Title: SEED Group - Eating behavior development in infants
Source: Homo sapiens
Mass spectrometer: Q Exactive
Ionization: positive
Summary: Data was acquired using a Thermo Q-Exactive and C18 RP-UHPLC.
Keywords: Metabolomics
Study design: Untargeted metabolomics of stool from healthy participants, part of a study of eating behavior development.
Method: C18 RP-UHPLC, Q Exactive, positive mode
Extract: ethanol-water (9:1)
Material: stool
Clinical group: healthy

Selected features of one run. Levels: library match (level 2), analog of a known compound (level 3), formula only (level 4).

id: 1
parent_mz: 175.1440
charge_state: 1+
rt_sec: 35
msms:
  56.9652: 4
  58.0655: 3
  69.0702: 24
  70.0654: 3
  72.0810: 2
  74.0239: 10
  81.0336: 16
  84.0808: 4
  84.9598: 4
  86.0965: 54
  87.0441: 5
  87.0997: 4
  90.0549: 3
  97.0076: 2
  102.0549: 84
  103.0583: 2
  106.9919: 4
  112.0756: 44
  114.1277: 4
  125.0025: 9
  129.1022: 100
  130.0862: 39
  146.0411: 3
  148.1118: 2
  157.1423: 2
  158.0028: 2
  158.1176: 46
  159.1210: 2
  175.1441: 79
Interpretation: Ion C8H19N2O2+, likely [M+H]+ of C8H18N2O2; structure open. (p = 0.74).
Structure candidates for C8H18N2O2 [M+H]+, most likely first: ethyl N-(5-aminopentyl)carbamate, CCOC(=O)NCCCCCN, p=0.13; CC(O)C(=O)NCCCCCN (in silico), p=0.07; not listed, p=0.80
Peak assignments: 69.0702 = C5H9+; 74.0239 = C2H4NO2+; 81.0336 = C5H5O+; 84.0808 = C5H10N+; 86.0965 = C5H12N+; 87.0441 = C4H7O2+; 102.0549 = C4H8NO2+; 112.0756 = C6H10NO+; 114.1277 = C7H16N+; 129.1022 = C6H13N2O+; 130.0862 = C6H12NO2+; 158.1176 = C8H16NO2+; 175.1441 = C8H19N2O2+ precursor

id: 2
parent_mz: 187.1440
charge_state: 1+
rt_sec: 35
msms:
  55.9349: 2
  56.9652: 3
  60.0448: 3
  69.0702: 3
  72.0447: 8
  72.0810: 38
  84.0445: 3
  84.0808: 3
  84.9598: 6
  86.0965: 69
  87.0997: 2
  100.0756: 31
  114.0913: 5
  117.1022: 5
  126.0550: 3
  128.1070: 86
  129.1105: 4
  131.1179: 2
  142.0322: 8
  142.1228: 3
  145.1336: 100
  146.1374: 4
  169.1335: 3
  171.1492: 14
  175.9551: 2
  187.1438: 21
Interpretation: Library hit: N-(5-acetamidopentyl)acetamide; C9H18N2O2; [M+H]+; CC(=O)NCCCCCNC(C)=O.
Peak assignments: 60.0448 = C2H6NO+; 69.0702 = C5H9+; 72.0447 = C3H6NO+; 72.0810 = C4H10N+; 84.0445 = C4H6NO+; 84.0808 = C5H10N+; 86.0965 = C5H12N+; 100.0756 = C5H10NO+ (piece *CCCNC(C)=O); 114.0913 = C6H12NO+ (piece *CCCCNC(C)=O); 128.1070 = C7H14NO+ (piece *CCCCCNC(C)=O); 131.1179 = C6H15N2O+; 142.1228 = C8H16NO+; 145.1336 = C7H17N2O+; 169.1335 = C9H17N2O+; 187.1438 = C9H19N2O2+ precursor

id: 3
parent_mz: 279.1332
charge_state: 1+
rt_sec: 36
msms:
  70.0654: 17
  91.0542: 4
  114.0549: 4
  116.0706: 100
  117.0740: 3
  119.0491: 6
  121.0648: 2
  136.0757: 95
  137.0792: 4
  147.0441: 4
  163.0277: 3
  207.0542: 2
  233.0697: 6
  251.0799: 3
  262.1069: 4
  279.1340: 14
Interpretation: [M+H]+ of tyrosyl-proline (C14H18N2O4); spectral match. NC(Cc1ccc(O)cc1)C(=O)N1CCCC1C(=O)O.
Peak assignments: 70.0654 = C4H8N+ pyrrolinium (proline/pyrrolidine immonium); 91.0542 = C7H7+ benzyl/tropylium; 114.0549 = C5H8NO2+ (piece *N1CCCC1C(=O)O); 116.0706 = C5H10NO2+ (piece *N1CCCC1C(=O)O); 119.0491 = C8H7O+; 121.0648 = C8H9O+; 136.0757 = C8H10NO+ tyrosine immonium; 147.0441 = C9H7O2+; 262.1069 = C14H16NO4+; 279.1340 = C14H19N2O4+ precursor

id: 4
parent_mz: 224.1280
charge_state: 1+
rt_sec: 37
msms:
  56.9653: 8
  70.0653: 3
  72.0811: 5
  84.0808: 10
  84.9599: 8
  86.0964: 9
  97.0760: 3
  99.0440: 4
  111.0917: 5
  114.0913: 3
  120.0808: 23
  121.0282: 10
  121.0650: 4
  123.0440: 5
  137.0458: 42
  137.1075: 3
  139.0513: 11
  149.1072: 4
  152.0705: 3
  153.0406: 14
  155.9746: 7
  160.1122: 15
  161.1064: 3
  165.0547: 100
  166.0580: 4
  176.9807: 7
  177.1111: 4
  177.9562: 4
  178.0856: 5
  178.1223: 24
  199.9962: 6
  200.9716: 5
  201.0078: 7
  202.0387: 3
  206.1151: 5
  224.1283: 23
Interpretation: The ion is C12H18NO3+. (p = 0.99).
Peak assignments: 72.0811 = C4H10N+; 84.0808 = C5H10N+; 86.0964 = C5H12N+; 99.0440 = C5H7O2+; 120.0808 = C8H10N+; 121.0282 = C7H5O2+; 121.0650 = C8H9O+; 123.0440 = C7H7O2+; 160.1122 = C11H14N+; 165.0547 = C9H9O3+; 178.0856 = C10H12NO2+; 178.1223 = C11H16NO+; 224.1283 = C12H18NO3+ precursor

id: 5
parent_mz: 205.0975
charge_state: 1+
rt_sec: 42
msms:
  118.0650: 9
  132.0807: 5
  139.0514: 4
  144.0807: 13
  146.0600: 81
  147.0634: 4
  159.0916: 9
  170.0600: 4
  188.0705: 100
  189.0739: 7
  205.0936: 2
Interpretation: Tryptophan, C11H12N2O2, [M+H]+, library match (level 2). SMILES C(=O)(O)C(N)Cc1c[nH]c2ccccc12 Alternative with the same formula: O=C(O)CNCc1c[nH]c2ccccc12.
Peak assignments: 118.0650 = C8H8N+; 132.0807 = C9H10N+; 144.0807 = C10H10N+; 146.0600 = C9H8NO+; 159.0916 = C10H11N2+; 170.0600 = C11H8NO+; 188.0705 = C11H10NO2+

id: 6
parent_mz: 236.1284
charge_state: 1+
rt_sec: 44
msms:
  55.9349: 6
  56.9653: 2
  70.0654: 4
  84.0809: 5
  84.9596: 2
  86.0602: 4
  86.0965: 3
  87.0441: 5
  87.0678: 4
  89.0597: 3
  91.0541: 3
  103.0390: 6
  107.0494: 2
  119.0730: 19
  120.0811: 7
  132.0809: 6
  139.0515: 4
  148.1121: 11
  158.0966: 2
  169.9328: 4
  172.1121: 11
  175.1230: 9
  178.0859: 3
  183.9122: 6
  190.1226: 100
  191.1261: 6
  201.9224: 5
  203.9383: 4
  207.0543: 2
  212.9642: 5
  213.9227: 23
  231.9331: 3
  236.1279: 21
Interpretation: Ion C13H18NO3+, likely [M+H]+ of C13H17NO3; structure open. (p = 0.99).
Structure candidates for C13H17NO3 [M+H]+, most likely first: CC(=O)C(C)NC(Cc1ccccc1)C(=O)O (in silico), p=0.11; not listed, p=0.89
Peak assignments: 84.0809 = C5H10N+; 86.0602 = C4H8NO+; 87.0441 = C4H7O2+; 103.0390 = C4H7O3+; 119.0730 = C8H9N+•; 120.0811 = C8H10N+; 132.0809 = C9H10N+; 148.1121 = C10H14N+; 172.1121 = C12H14N+; 190.1226 = C12H16NO+; 236.1279 = C13H18NO3+ precursor

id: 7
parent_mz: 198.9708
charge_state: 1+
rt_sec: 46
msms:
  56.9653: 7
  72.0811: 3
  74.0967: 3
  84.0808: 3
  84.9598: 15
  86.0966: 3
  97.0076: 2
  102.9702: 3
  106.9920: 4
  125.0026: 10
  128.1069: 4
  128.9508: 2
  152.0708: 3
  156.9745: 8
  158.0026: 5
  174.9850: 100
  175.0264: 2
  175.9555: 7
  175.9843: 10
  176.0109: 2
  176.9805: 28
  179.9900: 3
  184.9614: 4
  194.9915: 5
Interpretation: Not annotated.

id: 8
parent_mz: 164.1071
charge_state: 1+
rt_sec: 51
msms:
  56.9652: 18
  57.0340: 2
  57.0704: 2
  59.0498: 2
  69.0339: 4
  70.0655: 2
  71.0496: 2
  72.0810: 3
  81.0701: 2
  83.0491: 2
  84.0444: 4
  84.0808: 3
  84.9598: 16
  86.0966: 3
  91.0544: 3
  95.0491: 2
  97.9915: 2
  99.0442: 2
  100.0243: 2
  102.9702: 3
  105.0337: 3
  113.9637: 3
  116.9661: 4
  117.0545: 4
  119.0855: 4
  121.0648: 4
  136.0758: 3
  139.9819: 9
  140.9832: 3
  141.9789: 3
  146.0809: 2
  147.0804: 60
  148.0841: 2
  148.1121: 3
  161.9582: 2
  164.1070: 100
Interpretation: The ion is C10H14NO+. (p = 0.94).
Peak assignments: 69.0339 = C4H5O+; 72.0810 = C4H10N+; 84.0444 = C4H6NO+; 84.0808 = C5H10N+; 91.0544 = C7H7+; 105.0337 = C7H5O+; 119.0855 = C9H11+; 121.0648 = C8H9O+; 136.0758 = C8H10NO+; 147.0804 = C10H11O+; 164.1070 = C10H14NO+ precursor

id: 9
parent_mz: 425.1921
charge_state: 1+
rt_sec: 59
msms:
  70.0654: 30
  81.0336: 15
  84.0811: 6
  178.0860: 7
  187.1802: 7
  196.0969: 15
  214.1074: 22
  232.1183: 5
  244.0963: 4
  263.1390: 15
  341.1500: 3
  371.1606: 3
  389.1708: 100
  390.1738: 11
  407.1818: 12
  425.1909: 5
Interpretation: Ion C20H29N2O8+, likely [M+H]+ of C20H28N2O8; structure open. (p = 1.00).
Structure candidates for C20H28N2O8 [M+H]+, most likely first: O=C(O)C(Cc1ccccc1)NC(=O)C1CCCN1CC(=O)C(O)C(O)C(O)CO (in silico), p=0.10; O=C(O)C(Cc1ccccc1)NC(=O)C1CCCN1CC1(O)OC(CO)C(O)C1O (in silico), p=0.09; not listed, p=0.81
Peak assignments: 70.0654 = C4H8N+; 81.0336 = C5H5O+; 84.0811 = C5H10N+; 178.0860 = C10H12NO2+; 187.1802 = C10H23N2O+; 196.0969 = C10H14NO3+; 214.1074 = C10H16NO4+; 232.1183 = C10H18NO5+; 263.1390 = C14H19N2O3+; 389.1708 = C20H25N2O6+; 407.1818 = C20H27N2O7+; 425.1909 = C20H29N2O8+ precursor

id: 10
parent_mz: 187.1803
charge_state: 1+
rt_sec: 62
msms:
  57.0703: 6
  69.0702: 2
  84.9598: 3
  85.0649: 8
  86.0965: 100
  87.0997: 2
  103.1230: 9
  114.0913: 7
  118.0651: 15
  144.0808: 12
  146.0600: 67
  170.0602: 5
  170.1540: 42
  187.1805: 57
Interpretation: Ion C10H23N2O+, likely [M+H]+ of C10H22N2O; structure open. Class: Carboximidic acids and derivatives. (p = 0.99).
Structure candidates for C10H22N2O [M+H]+, most likely first: C5:0 Cadaverine, CCCCC(=O)NCCCCCN (in silico), p=0.08; N-(5-aminopentyl)-3-methylbutanamide, CC(C)CC(=O)NCCCCCN (in silico), p=0.04; not listed, p=0.88
Peak assignments: 57.0703 = C4H9+; 85.0649 = C5H9O+; 86.0965 = C5H12N+; 103.1230 = C5H15N2+; 114.0913 = C6H12NO+; 170.1540 = C10H20NO+; 187.1805 = C10H23N2O+ precursor

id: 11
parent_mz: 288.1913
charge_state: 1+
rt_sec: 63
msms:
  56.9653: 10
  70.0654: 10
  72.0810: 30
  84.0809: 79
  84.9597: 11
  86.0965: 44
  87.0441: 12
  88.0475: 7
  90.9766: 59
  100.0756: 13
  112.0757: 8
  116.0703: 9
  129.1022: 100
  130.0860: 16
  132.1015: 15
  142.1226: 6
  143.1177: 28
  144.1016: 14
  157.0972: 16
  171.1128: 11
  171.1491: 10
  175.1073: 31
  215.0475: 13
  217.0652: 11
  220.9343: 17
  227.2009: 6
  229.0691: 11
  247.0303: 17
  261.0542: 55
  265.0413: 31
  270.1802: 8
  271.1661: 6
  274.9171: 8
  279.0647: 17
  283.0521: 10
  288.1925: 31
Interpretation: The ion is C13H26N3O4+. (p = 0.98).
Structure candidates for C13H25N3O4 [M+H]+, most likely first: Gly-Val-Ile, CCC(C)C(NC(=O)C(NC(=O)CN)C(C)C)C(=O)O, p=0.14; Gly-Val-Leu, CC(C)CC(NC(=O)C(NC(=O)CN)C(C)C)C(=O)O, p=0.08; Gly-Ile-Val, CCC(C)C(NC(=O)CN)C(=O)NC(C(=O)O)C(C)C, p=0.06; not listed, p=0.72
Peak assignments: 70.0654 = C4H8N+; 72.0810 = C4H10N+; 84.0809 = C5H10N+; 86.0965 = C5H12N+; 87.0441 = C4H7O2+; 100.0756 = C5H10NO+; 112.0757 = C6H10NO+; 116.0703 = C5H10NO2+; 129.1022 = C6H13N2O+; 130.0860 = C6H12NO2+; 132.1015 = C6H14NO2+; 142.1226 = C8H16NO+; 143.1177 = C7H15N2O+; 144.1016 = C7H14NO2+; 157.0972 = C7H13N2O2+; 171.1128 = C8H15N2O2+; 171.1491 = C9H19N2O+; 175.1073 = C7H15N2O3+; 270.1802 = C13H24N3O3+; 271.1661 = C13H23N2O4+; 288.1925 = C13H26N3O4+ precursor

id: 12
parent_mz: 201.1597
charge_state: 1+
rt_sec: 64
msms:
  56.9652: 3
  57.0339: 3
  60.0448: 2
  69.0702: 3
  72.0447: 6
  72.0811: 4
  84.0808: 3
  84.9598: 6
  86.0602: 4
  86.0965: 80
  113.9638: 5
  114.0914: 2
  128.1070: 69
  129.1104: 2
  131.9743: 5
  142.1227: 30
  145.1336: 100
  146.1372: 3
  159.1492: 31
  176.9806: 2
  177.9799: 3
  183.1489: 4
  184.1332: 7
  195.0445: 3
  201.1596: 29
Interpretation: Level 2: C10H20N2O2 | [M+H]+ | C(CCCCNC(C)=O)NC(=O)CC.
Peak assignments: 57.0339 = C3H5O+; 60.0448 = C2H6NO+; 69.0702 = C5H9+; 72.0447 = C3H6NO+; 72.0811 = C4H10N+; 84.0808 = C5H10N+; 86.0602 = C4H8NO+; 86.0965 = C5H12N+; 114.0914 = C6H12NO+; 128.1070 = C7H14NO+; 142.1227 = C8H16NO+ (piece *CCCCCNC(=O)CC); 145.1336 = C7H17N2O+ (piece *NCCCCCNC(C)=O); 159.1492 = C8H19N2O+; 183.1489 = C10H19N2O+; 184.1332 = C10H18NO2+; 201.1596 = C10H21N2O2+ precursor

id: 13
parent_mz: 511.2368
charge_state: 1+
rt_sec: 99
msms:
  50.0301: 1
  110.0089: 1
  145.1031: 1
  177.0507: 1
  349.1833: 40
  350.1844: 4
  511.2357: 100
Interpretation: No confident match or formula.

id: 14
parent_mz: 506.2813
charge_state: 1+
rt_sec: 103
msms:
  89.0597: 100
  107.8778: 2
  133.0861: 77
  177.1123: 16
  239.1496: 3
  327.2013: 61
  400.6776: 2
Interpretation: Ion C20H44NO13+, likely [M+NH4]+ of C20H40O13; structure open. Class: Organooxygen compounds. (p = 0.96).
Structure candidates for C20H40O13 [M+NH4]+, most likely first: OCCOCCOCCOCCOCCOCCOCCOC1OC(CO)C(O)C(O)C1O (in silico), p=0.20; not listed, p=0.80
Peak assignments: 89.0597 = C4H9O2+; 177.1123 = C8H17O4+; 327.2013 = C14H31O8+

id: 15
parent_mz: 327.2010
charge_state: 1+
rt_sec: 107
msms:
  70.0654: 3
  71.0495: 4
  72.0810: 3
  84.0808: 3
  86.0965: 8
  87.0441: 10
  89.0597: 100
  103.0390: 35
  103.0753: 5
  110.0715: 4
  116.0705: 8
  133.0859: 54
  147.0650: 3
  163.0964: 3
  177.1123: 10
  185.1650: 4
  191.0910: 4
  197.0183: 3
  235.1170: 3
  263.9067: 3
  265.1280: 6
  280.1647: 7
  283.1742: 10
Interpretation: Best structure, with high confidence: heptaethylene glycol, OCCOCCOCCOCCOCCOCCOCCO (C14H30O8, [M+H]+). (p = 0.93).
Structure candidates for C14H30O8 [M+H]+, most likely first: heptaethylene glycol, OCCOCCOCCOCCOCCOCCOCCO, p=0.93; not listed, p=0.07
Peak assignments: 87.0441 = C4H7O2+; 89.0597 = C4H9O2+ (piece *CCOCCO); 103.0390 = C4H7O3+; 103.0753 = C5H11O2+; 177.1123 = C8H17O4+ (piece *CCOCCOCCOCCO); 265.1280 = C11H21O7+; 283.1742 = C12H27O7+

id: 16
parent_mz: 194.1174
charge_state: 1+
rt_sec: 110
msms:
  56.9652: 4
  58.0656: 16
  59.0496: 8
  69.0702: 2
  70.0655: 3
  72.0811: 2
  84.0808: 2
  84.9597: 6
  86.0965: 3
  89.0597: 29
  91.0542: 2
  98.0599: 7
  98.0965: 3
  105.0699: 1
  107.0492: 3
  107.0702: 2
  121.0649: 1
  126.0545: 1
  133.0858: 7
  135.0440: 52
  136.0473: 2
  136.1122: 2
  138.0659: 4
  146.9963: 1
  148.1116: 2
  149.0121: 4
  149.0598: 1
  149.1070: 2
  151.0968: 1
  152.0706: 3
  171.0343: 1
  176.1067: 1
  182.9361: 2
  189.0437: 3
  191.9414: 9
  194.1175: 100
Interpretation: The ion is C11H16NO2+. (p = 0.99).
Structure candidates for C11H16NO2 [M]+, most likely first: (4-carboxyphenyl)methyl-trimethylazanium, C[N+](C)(C)Cc1ccc(C(=O)O)cc1, p=0.26; not listed, p=0.74
Peak assignments: 58.0656 = C3H8N+; 59.0496 = C3H7O+; 70.0655 = C4H8N+; 86.0965 = C5H12N+; 98.0599 = C5H8NO+; 98.0965 = C6H12N+; 107.0492 = C7H7O+; 135.0440 = C8H7O2+; 152.0706 = C8H10NO2+; 194.1175 = C11H16NO2+ precursor

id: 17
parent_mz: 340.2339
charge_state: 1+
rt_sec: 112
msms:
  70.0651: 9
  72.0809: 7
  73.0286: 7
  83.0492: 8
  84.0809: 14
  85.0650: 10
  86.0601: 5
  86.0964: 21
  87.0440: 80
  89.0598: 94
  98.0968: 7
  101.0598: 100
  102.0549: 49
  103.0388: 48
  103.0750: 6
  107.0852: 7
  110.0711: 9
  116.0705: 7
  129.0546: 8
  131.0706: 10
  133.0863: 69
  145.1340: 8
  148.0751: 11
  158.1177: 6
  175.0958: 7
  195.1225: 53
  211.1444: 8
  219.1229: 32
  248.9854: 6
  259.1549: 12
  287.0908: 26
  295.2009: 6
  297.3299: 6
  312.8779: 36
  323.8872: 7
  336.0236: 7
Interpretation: The ion is C15H34NO7+. (p = 0.95).
Peak assignments: 73.0286 = C3H5O2+; 83.0492 = C5H7O+; 85.0650 = C5H9O+; 87.0440 = C4H7O2+; 89.0598 = C4H9O2+; 101.0598 = C5H9O2+; 103.0388 = C4H7O3+; 103.0750 = C5H11O2+; 107.0852 = C8H11+; 129.0546 = C6H9O3+; 131.0706 = C6H11O3+; 158.1177 = C8H16NO2+; 175.0958 = C8H15O4+; 195.1225 = C8H19O5+; 259.1549 = C13H23O5+

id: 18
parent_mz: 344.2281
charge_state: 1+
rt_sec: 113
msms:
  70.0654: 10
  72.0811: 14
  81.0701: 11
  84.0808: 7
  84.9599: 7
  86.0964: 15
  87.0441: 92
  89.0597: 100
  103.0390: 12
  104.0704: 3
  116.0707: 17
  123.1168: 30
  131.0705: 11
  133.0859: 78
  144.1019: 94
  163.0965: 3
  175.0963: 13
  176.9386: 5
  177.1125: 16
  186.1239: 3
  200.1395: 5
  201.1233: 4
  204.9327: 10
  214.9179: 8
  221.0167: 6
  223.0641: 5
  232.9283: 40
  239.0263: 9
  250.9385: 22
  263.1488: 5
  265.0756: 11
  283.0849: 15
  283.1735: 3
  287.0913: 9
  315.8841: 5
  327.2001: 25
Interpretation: The ion is C14H34NO8+. (p = 0.99).
Peak assignments: 81.0701 = C6H9+; 87.0441 = C4H7O2+; 89.0597 = C4H9O2+; 103.0390 = C4H7O3+; 123.1168 = C9H15+; 131.0705 = C6H11O3+; 175.0963 = C8H15O4+; 177.1125 = C8H17O4+; 263.1488 = C12H23O6+; 327.2001 = C14H31O8+
